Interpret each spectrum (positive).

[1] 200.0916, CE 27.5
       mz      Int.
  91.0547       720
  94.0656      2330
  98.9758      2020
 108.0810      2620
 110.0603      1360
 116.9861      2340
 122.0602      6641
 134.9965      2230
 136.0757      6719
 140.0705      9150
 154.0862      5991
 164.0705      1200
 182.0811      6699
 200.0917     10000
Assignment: Ion formula C9H14NO4+; adduct and structure open.
Peak assignments: 91.0547 C7H7+ | 94.0656 C6H8N+ | 108.0810 C7H10N+ | 110.0603 C6H8NO+ | 122.0602 C7H8NO+ | 136.0757 C8H10NO+ | 140.0705 C7H10NO2+ | 154.0862 C8H12NO2+ | 164.0705 C9H10NO2+ | 182.0811 C9H12NO3+ | 200.0917 precursor

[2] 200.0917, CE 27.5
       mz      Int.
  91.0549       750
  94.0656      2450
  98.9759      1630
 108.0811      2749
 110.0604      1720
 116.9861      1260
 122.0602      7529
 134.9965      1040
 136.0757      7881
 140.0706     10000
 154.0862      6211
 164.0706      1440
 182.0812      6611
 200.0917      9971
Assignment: Ion formula C9H14NO4+; adduct and structure open.
Peak assignments: 91.0549 C7H7+ | 94.0656 C6H8N+ | 108.0811 C7H10N+ | 110.0604 C6H8NO+ | 122.0602 C7H8NO+ | 136.0757 C8H10NO+ | 140.0706 C7H10NO2+ | 154.0862 C8H12NO2+ | 164.0706 C9H10NO2+ | 182.0812 C9H12NO3+ | 200.0917 precursor

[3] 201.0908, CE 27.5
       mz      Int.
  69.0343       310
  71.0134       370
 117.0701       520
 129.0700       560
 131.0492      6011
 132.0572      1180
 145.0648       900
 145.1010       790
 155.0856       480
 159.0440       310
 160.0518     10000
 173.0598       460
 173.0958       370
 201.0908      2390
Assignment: Ion C13H13O2+, likely [M+H]+ of C13H12O2; structure open.
Peak assignments: 117.0701 C9H9+ | 129.0700 C10H9+ | 131.0492 C9H7O+ | 132.0572 C9H8O+• | 145.0648 C10H9O+ | 145.1010 C11H13+ | 155.0856 C12H11+ | 160.0518 C10H8O2+• | 173.0598 C11H9O2+ | 201.0908 precursor

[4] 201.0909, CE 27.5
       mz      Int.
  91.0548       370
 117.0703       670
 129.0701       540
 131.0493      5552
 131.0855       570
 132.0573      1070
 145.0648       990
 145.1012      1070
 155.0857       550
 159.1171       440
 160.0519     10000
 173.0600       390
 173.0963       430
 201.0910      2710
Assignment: Ion C13H13O2+, likely [M+H]+ of C13H12O2; structure open.
Peak assignments: 117.0703 C9H9+ | 129.0701 C10H9+ | 131.0493 C9H7O+ | 131.0855 C10H11+ | 132.0573 C9H8O+• | 145.0648 C10H9O+ | 145.1012 C11H13+ | 155.0857 C12H11+ | 160.0519 C10H8O2+• | 173.0963 C12H13O+ | 201.0910 precursor

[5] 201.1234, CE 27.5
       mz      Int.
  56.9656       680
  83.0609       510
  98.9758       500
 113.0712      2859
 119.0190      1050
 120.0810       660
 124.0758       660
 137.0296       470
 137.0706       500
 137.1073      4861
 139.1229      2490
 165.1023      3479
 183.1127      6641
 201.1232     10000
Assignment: Ion C9H17N2O3+, likely [M+H]+ of C9H16N2O3; structure open.
Peak assignments: 83.0609 C4H7N2+ | 113.0712 C5H9N2O+ | 120.0810 C8H10N+ | 124.0758 C7H10NO+ | 137.0706 C7H9N2O+ | 137.1073 C8H13N2+ | 139.1229 C8H15N2+ | 165.1023 C9H13N2O+ | 183.1127 C9H15N2O2+ | 201.1232 precursor

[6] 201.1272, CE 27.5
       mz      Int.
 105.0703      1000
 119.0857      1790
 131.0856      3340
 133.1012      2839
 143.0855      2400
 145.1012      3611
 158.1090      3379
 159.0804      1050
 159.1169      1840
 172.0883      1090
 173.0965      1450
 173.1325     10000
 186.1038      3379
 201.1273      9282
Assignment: Ion formula C14H17O+; adduct and structure open.
Peak assignments: 105.0703 C8H9+ | 119.0857 C9H11+ | 131.0856 C10H11+ | 133.1012 C10H13+ | 143.0855 C11H11+ | 145.1012 C11H13+ | 158.1090 C12H14+• | 159.0804 C11H11O+ | 159.1169 C12H15+ | 172.0883 C12H12O+• | 173.0965 C12H13O+ | 173.1325 C13H17+ | 186.1038 C13H14O+• | 201.1273 precursor

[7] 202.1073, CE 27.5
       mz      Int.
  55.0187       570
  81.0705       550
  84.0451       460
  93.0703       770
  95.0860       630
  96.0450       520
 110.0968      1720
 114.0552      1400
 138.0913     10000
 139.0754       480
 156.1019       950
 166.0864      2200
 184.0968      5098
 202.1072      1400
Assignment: Ion formula C9H16NO4+; adduct and structure open.
Peak assignments: 55.0187 C3H3O+ | 81.0705 C6H9+ | 84.0451 C4H6NO+ | 93.0703 C7H9+ | 95.0860 C7H11+ | 96.0450 C5H6NO+ | 110.0968 C7H12N+ | 114.0552 C5H8NO2+ | 138.0913 C8H12NO+ | 139.0754 C8H11O2+ | 156.1019 C8H14NO2+ | 166.0864 C9H12NO2+ | 184.0968 C9H14NO3+ | 202.1072 precursor

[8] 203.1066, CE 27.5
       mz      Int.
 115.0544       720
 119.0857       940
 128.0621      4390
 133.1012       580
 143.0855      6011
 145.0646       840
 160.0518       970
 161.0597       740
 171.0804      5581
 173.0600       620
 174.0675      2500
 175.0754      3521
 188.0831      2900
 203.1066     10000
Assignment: Ion formula C13H15O2+; adduct and structure open.
Peak assignments: 115.0544 C9H7+ | 119.0857 C9H11+ | 128.0621 C10H8+• | 133.1012 C10H13+ | 143.0855 C11H11+ | 145.0646 C10H9O+ | 160.0518 C10H8O2+• | 161.0597 C10H9O2+ | 171.0804 C12H11O+ | 173.0600 C11H9O2+ | 174.0675 C11H10O2+• | 175.0754 C11H11O2+ | 188.0831 C12H12O2+• | 203.1066 precursor

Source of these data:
Organism listed for the study: Lespedeza thunbergii subsp. Formosa
Acquired on: Q Exactive
Project: Reference metabolome of Lespedeza thunbergii subsp. Formosa, several tissues, redundant spectra removed
